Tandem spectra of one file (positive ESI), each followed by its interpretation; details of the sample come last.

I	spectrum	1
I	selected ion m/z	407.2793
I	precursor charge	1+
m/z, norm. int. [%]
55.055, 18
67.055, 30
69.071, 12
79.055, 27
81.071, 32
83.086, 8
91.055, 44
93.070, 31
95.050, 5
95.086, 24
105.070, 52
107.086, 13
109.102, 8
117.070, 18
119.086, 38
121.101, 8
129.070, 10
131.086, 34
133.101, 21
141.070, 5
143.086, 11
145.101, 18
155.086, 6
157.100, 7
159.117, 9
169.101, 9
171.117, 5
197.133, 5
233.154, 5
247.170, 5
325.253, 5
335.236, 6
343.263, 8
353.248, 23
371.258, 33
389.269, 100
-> Level 3: related to the [M+H-H2O]+ ion of alprostadil, CCCCCC(O)C=CC1C(O)CC(=O)C1CCCCCCC(=O)O, with +C4H6O (+70.0419 Da). (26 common, 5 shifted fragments) Ion formula C24H39O5+. The formula is firmer than the structure. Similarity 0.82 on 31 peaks. CE 27.5.
Assigned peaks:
  389.269: C24H37O4+ (loss of H2O)
  371.258: C24H35O3+ (loss of 2 H2O)
  353.248: C24H33O2+ (loss of 3 H2O)
  325.253: C23H33O+ (loss of CH6O4)
  159.117: C12H15+
  145.101: C11H13+
  143.086: C11H11+
  133.101: C10H13+
  131.086: C10H11+
  129.070: C10H9+
  121.101: C9H13+
  119.086: C9H11+
  117.070: C9H9+
  109.102: C8H13+
  107.086: C8H11+
  105.070: C8H9+
  95.086: C7H11+
  95.050: C6H7O+
  93.070: C7H9+
  91.055: C7H7+
  83.086: C6H11+
  81.071: C6H9+
  79.055: C6H7+
  69.071: C5H9+
  67.055: C5H7+
  55.055: C4H7+

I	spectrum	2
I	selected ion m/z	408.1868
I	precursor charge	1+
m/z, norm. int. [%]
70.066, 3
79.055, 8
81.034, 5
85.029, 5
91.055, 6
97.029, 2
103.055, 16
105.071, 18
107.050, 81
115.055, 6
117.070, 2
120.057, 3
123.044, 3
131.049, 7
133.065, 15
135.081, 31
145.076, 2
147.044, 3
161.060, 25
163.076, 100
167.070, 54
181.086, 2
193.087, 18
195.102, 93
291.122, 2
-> Level 4: C17H26O10 | [M+NH4]+. CE 27.5.
Assigned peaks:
  195.102: C11H15O3+
  193.087: C11H13O3+
  167.070: C9H11O3+
  163.076: C10H11O2+
  161.060: C10H9O2+
  135.081: C9H11O+
  133.065: C9H9O+
  131.049: C9H7O+
  115.055: C9H7+
  107.050: C7H7O+
  105.071: C8H9+
  103.055: C8H7+
  91.055: C7H7+
  85.029: C4H5O2+
  81.034: C5H5O+
  79.055: C6H7+

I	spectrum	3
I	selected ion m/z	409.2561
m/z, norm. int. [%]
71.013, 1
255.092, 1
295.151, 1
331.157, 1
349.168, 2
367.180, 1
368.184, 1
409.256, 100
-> Unassigned. CE 27.5.

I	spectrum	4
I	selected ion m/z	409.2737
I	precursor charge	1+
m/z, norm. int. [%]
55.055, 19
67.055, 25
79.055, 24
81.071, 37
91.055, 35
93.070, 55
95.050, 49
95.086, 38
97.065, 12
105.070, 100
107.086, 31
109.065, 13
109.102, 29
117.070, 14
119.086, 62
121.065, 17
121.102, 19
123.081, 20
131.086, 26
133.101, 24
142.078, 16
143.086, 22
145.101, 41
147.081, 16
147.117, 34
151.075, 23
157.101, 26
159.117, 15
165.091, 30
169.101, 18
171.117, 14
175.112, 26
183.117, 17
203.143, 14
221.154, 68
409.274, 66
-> Ion formula C27H37O3+; adduct and structure open. CE 27.5.
Assigned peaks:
  409.274: precursor
  221.154: C14H21O2+
  203.143: C14H19O+
  183.117: C14H15+
  175.112: C12H15O+
  171.117: C13H15+
  169.101: C13H13+
  165.091: C10H13O2+
  159.117: C12H15+
  157.101: C12H13+
  151.075: C9H11O2+
  147.117: C11H15+
  147.081: C10H11O+
  145.101: C11H13+
  143.086: C11H11+
  142.078: C11H10+•
  133.101: C10H13+
  131.086: C10H11+
  123.081: C8H11O+
  121.102: C9H13+
  121.065: C8H9O+
  119.086: C9H11+
  117.070: C9H9+
  109.102: C8H13+
  109.065: C7H9O+
  107.086: C8H11+
  105.070: C8H9+
  97.065: C6H9O+
  95.086: C7H11+
  95.050: C6H7O+
  93.070: C7H9+
  91.055: C7H7+
  81.071: C6H9+
  79.055: C6H7+
  67.055: C5H7+
  55.055: C4H7+

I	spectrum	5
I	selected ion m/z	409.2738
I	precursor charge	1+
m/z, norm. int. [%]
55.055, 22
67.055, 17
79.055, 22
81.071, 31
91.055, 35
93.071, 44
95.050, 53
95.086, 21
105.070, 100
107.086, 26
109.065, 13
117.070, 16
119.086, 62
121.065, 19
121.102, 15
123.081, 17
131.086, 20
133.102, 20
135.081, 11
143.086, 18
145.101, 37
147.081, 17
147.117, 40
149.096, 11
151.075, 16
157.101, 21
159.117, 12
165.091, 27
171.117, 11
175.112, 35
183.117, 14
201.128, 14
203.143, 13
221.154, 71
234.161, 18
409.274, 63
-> Ion formula C27H37O3+; adduct and structure open. CE 27.5.
Assigned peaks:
  409.274: precursor
  221.154: C14H21O2+
  203.143: C14H19O+
  201.128: C14H17O+
  183.117: C14H15+
  175.112: C12H15O+
  171.117: C13H15+
  165.091: C10H13O2+
  159.117: C12H15+
  157.101: C12H13+
  151.075: C9H11O2+
  149.096: C10H13O+
  147.117: C11H15+
  147.081: C10H11O+
  145.101: C11H13+
  143.086: C11H11+
  135.081: C9H11O+
  133.102: C10H13+
  131.086: C10H11+
  123.081: C8H11O+
  121.102: C9H13+
  121.065: C8H9O+
  119.086: C9H11+
  117.070: C9H9+
  109.065: C7H9O+
  107.086: C8H11+
  105.070: C8H9+
  95.086: C7H11+
  95.050: C6H7O+
  93.071: C7H9+
  91.055: C7H7+
  81.071: C6H9+
  79.055: C6H7+
  67.055: C5H7+
  55.055: C4H7+

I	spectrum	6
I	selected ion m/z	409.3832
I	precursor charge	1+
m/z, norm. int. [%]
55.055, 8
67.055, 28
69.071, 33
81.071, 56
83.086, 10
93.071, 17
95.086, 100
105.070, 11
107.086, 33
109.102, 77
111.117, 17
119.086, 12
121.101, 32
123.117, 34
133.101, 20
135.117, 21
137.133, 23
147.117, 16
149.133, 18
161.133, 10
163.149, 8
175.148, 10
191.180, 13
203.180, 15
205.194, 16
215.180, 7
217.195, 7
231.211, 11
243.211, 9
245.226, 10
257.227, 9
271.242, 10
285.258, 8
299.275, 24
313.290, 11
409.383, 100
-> Ion formula C30H49+; adduct and structure open. CE 27.5.
Assigned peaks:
  409.383: precursor
  313.290: C23H37+ (loss of C7H12)
  299.275: C22H35+
  285.258: C21H33+
  271.242: C20H31+
  257.227: C19H29+
  245.226: C18H29+
  243.211: C18H27+
  231.211: C17H27+
  217.195: C16H25+
  215.180: C16H23+
  203.180: C15H23+
  191.180: C14H23+
  175.148: C13H19+
  163.149: C12H19+
  161.133: C12H17+
  149.133: C11H17+
  147.117: C11H15+
  137.133: C10H17+
  135.117: C10H15+
  133.101: C10H13+
  123.117: C9H15+
  121.101: C9H13+
  119.086: C9H11+
  111.117: C8H15+
  109.102: C8H13+
  107.086: C8H11+
  105.070: C8H9+
  95.086: C7H11+
  93.071: C7H9+
  83.086: C6H11+
  81.071: C6H9+
  69.071: C5H9+
  67.055: C5H7+
  55.055: C4H7+

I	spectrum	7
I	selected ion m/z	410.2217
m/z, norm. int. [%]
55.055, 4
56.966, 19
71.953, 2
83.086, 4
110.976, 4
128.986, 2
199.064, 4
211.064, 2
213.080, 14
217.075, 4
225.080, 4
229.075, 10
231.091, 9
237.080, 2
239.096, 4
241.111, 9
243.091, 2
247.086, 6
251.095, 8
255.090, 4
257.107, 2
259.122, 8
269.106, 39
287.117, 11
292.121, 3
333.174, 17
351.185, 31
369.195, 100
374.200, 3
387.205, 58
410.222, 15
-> Unassigned. CE 27.5.

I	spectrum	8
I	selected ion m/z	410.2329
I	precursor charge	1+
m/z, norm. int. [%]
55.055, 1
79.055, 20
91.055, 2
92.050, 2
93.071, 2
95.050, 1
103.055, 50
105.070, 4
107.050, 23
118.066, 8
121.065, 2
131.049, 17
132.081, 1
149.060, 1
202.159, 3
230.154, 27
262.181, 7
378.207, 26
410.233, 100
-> Ion formula probably C25H32NO4+. CE 27.5.
Assigned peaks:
  410.233: precursor
  378.207: C24H28NO3+ (loss of CH4O)
  262.181: C16H24NO2+
  230.154: C15H20NO+
  202.159: C14H20N+
  131.049: C9H7O+
  121.065: C8H9O+
  118.066: C8H8N+
  107.050: C7H7O+
  105.070: C8H9+
  103.055: C8H7+
  93.071: C7H9+
  92.050: C6H6N+
  79.055: C6H7+

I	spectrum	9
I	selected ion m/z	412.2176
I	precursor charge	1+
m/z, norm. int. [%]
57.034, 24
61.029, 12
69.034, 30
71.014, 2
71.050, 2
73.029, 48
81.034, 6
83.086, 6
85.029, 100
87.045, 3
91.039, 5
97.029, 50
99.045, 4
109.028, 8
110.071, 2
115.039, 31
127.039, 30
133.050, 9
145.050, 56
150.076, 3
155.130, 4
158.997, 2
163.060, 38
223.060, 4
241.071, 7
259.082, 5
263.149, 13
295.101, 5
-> 3-Hexenylvicianoside, CCC=CCCOC1OC(COC2OCC(O)C(O)C2O)C(O)C(O)C1O or a close isomer (C17H30O10, [M+NH4]+). Class: Fatty Acyls. CE 27.5.
Chance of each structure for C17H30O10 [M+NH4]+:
  3-Hexenylvicianoside, CCC=CCCOC1OC(COC2OCC(O)C(O)C2O)C(O)C(O)C1O, p=0.20
  none of these, p=0.80
Assigned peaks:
  263.149: C12H23O6+
  223.060: C11H11O5+
  163.060: C6H11O5+
  145.050: C6H9O4+
  133.050: C5H9O4+
  127.039: C6H7O3+
  115.039: C5H7O3+
  109.028: C6H5O2+
  97.029: C5H5O2+
  91.039: C3H7O3+
  85.029: C4H5O2+
  83.086: C6H11+
  81.034: C5H5O+
  73.029: C3H5O2+
  69.034: C4H5O+
  61.029: C2H5O2+
  57.034: C3H5O+

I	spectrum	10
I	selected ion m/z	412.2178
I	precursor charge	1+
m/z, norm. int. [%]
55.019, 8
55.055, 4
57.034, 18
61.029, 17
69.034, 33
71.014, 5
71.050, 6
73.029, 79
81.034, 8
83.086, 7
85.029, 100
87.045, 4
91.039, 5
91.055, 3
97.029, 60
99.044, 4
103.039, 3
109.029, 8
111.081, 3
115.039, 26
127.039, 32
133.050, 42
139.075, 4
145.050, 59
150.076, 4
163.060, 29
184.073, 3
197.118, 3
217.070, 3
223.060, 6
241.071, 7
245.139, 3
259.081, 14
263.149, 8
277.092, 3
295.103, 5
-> Level 2: 3-Hexenylvicianoside | C17H30O10 | [M+NH4]+ | CCC=CCCOC1OC(COC2OCC(O)C(O)C2O)C(O)C(O)C1O Isomers are not excluded. Class: Lipids and lipid-like molecules / Fatty Acyls. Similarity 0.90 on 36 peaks. CE 27.5.
Assigned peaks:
  295.103: C11H19O9+
  263.149: C12H23O6+
  245.139: C12H21O5+
  223.060: C11H11O5+
  217.070: C9H13O6+
  197.118: C11H17O3+
  163.060: C6H11O5+
  150.076: C5H12NO4+
  145.050: C6H9O4+
  139.075: C8H11O2+
  133.050: C5H9O4+
  127.039: C6H7O3+
  115.039: C5H7O3+
  109.029: C6H5O2+
  99.044: C5H7O2+
  97.029: C5H5O2+
  91.039: C3H7O3+
  87.045: C4H7O2+
  85.029: C4H5O2+
  83.086: C6H11+
  81.034: C5H5O+
  73.029: C3H5O2+
  71.050: C4H7O+
  71.014: C3H3O2+
  69.034: C4H5O+
  61.029: C2H5O2+
  57.034: C3H5O+
  55.055: C4H7+
  55.019: C3H3O+

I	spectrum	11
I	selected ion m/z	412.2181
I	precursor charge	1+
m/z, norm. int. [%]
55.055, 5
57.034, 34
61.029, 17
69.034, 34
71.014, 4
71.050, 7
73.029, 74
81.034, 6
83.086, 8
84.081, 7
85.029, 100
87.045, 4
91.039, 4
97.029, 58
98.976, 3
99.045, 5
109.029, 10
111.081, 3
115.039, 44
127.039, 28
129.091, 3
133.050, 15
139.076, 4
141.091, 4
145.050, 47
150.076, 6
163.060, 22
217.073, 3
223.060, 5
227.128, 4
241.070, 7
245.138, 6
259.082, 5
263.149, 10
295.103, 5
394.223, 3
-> Ion formula C17H34NO10+; adduct and structure open. Class: Fatty Acyls. CE 27.5.
Assigned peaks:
  295.103: C11H19O9+
  263.149: C12H23O6+
  245.138: C12H21O5+
  223.060: C11H11O5+
  163.060: C6H11O5+
  150.076: C5H12NO4+
  145.050: C6H9O4+
  139.076: C8H11O2+
  133.050: C5H9O4+
  127.039: C6H7O3+
  115.039: C5H7O3+
  109.029: C6H5O2+
  99.045: C5H7O2+
  97.029: C5H5O2+
  91.039: C3H7O3+
  87.045: C4H7O2+
  85.029: C4H5O2+
  83.086: C6H11+
  81.034: C5H5O+
  73.029: C3H5O2+
  71.050: C4H7O+
  71.014: C3H3O2+
  69.034: C4H5O+
  61.029: C2H5O2+
  57.034: C3H5O+
  55.055: C4H7+

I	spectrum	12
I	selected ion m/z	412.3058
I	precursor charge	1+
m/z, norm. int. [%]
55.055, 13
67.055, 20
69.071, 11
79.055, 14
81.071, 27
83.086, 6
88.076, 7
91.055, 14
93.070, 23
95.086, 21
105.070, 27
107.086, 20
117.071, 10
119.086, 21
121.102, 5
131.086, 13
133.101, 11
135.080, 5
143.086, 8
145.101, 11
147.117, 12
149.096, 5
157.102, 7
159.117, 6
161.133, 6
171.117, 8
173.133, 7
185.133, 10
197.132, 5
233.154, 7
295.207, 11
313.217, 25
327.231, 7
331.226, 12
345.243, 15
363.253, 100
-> Ion formula C23H42NO5+; adduct and structure open. CE 27.5.
Assigned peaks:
  363.253: C22H35O4+ (loss of CH7NO)
  345.243: C22H33O3+ (loss of CH9NO2)
  313.217: C21H29O2+ (loss of C2H13NO3)
  295.207: C21H27O+
  197.132: C15H17+
  185.133: C14H17+
  173.133: C13H17+
  171.117: C13H15+
  161.133: C12H17+
  159.117: C12H15+
  157.102: C12H13+
  149.096: C10H13O+
  147.117: C11H15+
  145.101: C11H13+
  143.086: C11H11+
  135.080: C9H11O+
  133.101: C10H13+
  131.086: C10H11+
  121.102: C9H13+
  119.086: C9H11+
  117.071: C9H9+
  107.086: C8H11+
  105.070: C8H9+
  95.086: C7H11+
  93.070: C7H9+
  91.055: C7H7+
  83.086: C6H11+
  81.071: C6H9+
  79.055: C6H7+
  69.071: C5H9+
  67.055: C5H7+
  55.055: C4H7+

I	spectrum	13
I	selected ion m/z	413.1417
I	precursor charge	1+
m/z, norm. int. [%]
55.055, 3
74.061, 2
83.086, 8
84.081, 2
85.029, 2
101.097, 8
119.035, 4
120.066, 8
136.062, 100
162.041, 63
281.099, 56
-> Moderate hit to N6-Threonylcarbamoyladenosine, O=C(O)C(NC(=O)Nc1ncnc2c1ncn2C1OC(CO)C(O)C1O)C(C)O; C15H20N6O8 as [M+H]+. The formula is firmer than the structure. (Nucleosides, nucleotides, and analogues / Purine nucleosides). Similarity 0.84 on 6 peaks. CE 27.5.
Assigned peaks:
  136.062: C5H6N5+
  120.066: C4H10NO3+
  119.035: C5H3N4+
  85.029: C4H5O2+
  74.061: C3H8NO+

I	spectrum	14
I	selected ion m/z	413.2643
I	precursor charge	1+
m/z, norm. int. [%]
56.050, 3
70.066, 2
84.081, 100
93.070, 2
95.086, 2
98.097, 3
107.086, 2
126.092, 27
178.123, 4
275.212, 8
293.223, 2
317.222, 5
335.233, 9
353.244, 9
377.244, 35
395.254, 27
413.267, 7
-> Ion C21H37N2O6+, likely [M+H]+ of C21H36N2O6; structure open. CE 27.5.
Chance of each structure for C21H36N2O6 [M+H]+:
  CC(=O)N1CCCCC1C(O)C(O)CCCCCC1C(O)C=C(CO)N1C(C)=O (in silico), p=0.19
  none of these, p=0.81
Assigned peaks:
  413.267: precursor
  395.254: C21H35N2O5+ (loss of H2O)
  377.244: C21H33N2O4+ (loss of 2 H2O)
  353.244: C19H33N2O4+ (loss of C2H4O2)
  335.233: C19H31N2O3+ (loss of C2H6O3)
  275.212: C17H27N2O+
  178.123: C11H16NO+
  126.092: C7H12NO+
  84.081: C5H10N+

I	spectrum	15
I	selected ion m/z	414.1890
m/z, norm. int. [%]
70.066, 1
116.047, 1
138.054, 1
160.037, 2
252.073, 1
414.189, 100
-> Unassigned. CE 27.5.

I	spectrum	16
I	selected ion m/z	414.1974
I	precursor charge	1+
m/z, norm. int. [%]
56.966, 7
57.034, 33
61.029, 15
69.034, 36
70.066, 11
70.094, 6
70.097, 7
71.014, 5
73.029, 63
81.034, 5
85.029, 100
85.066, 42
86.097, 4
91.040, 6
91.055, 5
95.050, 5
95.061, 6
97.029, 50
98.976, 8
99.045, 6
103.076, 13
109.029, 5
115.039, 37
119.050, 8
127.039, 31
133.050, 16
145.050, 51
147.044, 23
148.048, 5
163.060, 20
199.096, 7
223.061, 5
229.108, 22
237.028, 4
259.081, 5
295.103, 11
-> Ion C16H32NO11+, likely [M+NH4]+ of C16H28O11; structure open. Class: Fatty Acyls. CE 27.5.
Chance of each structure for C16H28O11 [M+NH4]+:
  CC(C)CC(=O)OC1OC(COC2OCC(O)C(O)C2O)C(O)C(O)C1O (in silico), p=0.13
  CCC(C)C(=O)OC1OC(COC2OCC(O)C(O)C2O)C(O)C(O)C1O, p=0.06
  none of these, p=0.81
Assigned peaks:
  295.103: C11H19O9+
  223.061: C11H11O5+
  199.096: C10H15O4+
  163.060: C6H11O5+
  147.044: C9H7O2+
  145.050: C6H9O4+
  133.050: C5H9O4+
  127.039: C6H7O3+
  119.050: C8H7O+
  115.039: C5H7O3+
  109.029: C6H5O2+
  103.076: C5H11O2+
  99.045: C5H7O2+
  97.029: C5H5O2+
  95.050: C6H7O+
  91.055: C7H7+
  91.040: C3H7O3+
  85.066: C5H9O+
  85.029: C4H5O2+
  81.034: C5H5O+
  73.029: C3H5O2+
  71.014: C3H3O2+
  69.034: C4H5O+
  61.029: C2H5O2+
  57.034: C3H5O+

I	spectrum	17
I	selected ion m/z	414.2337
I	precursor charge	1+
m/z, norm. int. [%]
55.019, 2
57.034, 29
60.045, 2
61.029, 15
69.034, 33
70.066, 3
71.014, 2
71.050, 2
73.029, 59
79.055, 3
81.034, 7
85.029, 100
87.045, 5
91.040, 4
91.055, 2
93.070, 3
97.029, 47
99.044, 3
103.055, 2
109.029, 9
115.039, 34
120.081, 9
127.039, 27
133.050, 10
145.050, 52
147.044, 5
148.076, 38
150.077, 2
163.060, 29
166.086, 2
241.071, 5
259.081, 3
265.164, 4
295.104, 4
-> Ion formula C17H36NO10+; adduct and structure open. Class: Fatty Acyls. CE 27.5.
Assigned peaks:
  265.164: C12H25O6+
  163.060: C6H11O5+
  147.044: C9H7O2+
  145.050: C6H9O4+
  133.050: C5H9O4+
  127.039: C6H7O3+
  115.039: C5H7O3+
  109.029: C6H5O2+
  97.029: C5H5O2+
  91.040: C3H7O3+
  87.045: C4H7O2+
  85.029: C4H5O2+
  81.034: C5H5O+
  73.029: C3H5O2+
  69.034: C4H5O+
  61.029: C2H5O2+
  57.034: C3H5O+

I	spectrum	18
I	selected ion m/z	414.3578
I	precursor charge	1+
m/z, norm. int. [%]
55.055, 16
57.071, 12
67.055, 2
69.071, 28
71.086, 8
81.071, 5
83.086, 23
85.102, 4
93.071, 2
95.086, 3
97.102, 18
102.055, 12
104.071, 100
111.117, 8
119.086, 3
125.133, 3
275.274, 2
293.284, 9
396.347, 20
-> Ion formula C24H48NO4+; adduct and structure open. Class: Carboxylic acids and derivatives. CE 27.5.
Assigned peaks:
  111.117: C8H15+
  104.071: C4H10NO2+
  102.055: C4H8NO2+
  97.102: C7H13+
  83.086: C6H11+
  81.071: C6H9+
  71.086: C5H11+
  69.071: C5H9+
  57.071: C4H9+
  55.055: C4H7+

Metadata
Source given for the study: Broussonetia papyrifera
MS platform: Q Exactive
Title: Reference metabolome of Broussonetia papyrifera, several tissues, redundant spectra removed
